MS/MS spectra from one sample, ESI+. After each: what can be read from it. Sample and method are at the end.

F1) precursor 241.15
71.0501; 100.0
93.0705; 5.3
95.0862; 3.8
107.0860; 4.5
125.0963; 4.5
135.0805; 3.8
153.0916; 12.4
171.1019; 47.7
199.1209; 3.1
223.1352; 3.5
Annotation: No confident match or formula. Retention time: 19.0 min.

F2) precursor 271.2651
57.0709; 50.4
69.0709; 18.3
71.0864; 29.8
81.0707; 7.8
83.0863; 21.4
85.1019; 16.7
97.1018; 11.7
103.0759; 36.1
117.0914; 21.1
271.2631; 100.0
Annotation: Ion C17H35O2+; neutral C17H34O2, RDBE 1; structure open. Retention time: 19.1 min.
Fragment ions: 57.0709 C4H9+; 69.0709 C5H9+; 71.0864 C5H11+; 81.0707 C6H9+; 83.0863 C6H11+; 85.1019 C6H13+; 97.1018 C7H13+; 103.0759 C5H11O2+; 117.0914 C6H13O2+; 271.2631 precursor

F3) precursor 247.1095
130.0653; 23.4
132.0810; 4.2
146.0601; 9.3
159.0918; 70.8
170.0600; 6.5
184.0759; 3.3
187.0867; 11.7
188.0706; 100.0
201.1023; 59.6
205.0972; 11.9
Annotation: Level 2: N-Acetyltryptophan | C13H14N2O3 | [M+H]+ | CC(=O)NC(Cc1c[nH]c2ccccc12)C(=O)O. Class: Organic acids and derivatives / Carboxylic acids and derivatives. Retention time: 19.1 min.
Fragment ions: 130.0653 C9H8N+ indolylmethyl (quinolinium); 132.0810 C9H10N+ from *Cc1c[nH]c2ccccc12; 146.0601 C9H8NO+; 159.0918 C10H11N2+ tryptophan immonium; 170.0600 C11H8NO+; 184.0759 C12H10NO+; 187.0867 C11H11N2O+; 188.0706 C11H10NO2+ from *C(Cc1c[nH]c2ccccc12)C(=O)O; 201.1023 C12H13N2O+; 205.0972 C11H13N2O2+

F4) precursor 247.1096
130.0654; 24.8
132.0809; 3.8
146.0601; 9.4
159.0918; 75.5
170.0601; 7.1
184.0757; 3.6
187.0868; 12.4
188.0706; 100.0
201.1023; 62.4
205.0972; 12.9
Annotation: [M+H]+, C13H14N2O3, CC(=O)NC(Cc1c[nH]c2ccccc12)C(=O)O, N-Acetyltryptophan [level 2]. Retention time: 19.1 min.
Fragment ions: 130.0654 C9H8N+ indolylmethyl (quinolinium); 132.0809 C9H10N+ from *Cc1c[nH]c2ccccc12; 146.0601 C9H8NO+; 159.0918 C10H11N2+ tryptophan immonium; 170.0601 C11H8NO+; 184.0757 C12H10NO+; 187.0868 C11H11N2O+; 188.0706 C11H10NO2+ from *C(Cc1c[nH]c2ccccc12)C(=O)O; 201.1023 C12H13N2O+; 205.0972 C11H13N2O2+

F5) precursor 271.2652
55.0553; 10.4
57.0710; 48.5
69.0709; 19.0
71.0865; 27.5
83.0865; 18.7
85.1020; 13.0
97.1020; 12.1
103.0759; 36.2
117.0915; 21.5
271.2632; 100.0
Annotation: Level 4: C17H34O2 | [M+H]+. Retention time: 19.1 min.
Fragment ions: 55.0553 C4H7+; 57.0710 C4H9+; 69.0709 C5H9+; 71.0865 C5H11+; 83.0865 C6H11+; 85.1020 C6H13+; 97.1020 C7H13+; 103.0759 C5H11O2+; 117.0915 C6H13O2+; 271.2632 precursor

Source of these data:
Organism: Streptomyces coelicolor
Mass spectrometer: Diones UltiMate 3000
Preparation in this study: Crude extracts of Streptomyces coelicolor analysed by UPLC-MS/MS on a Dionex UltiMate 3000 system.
Data set: Streptomyces data August 2019
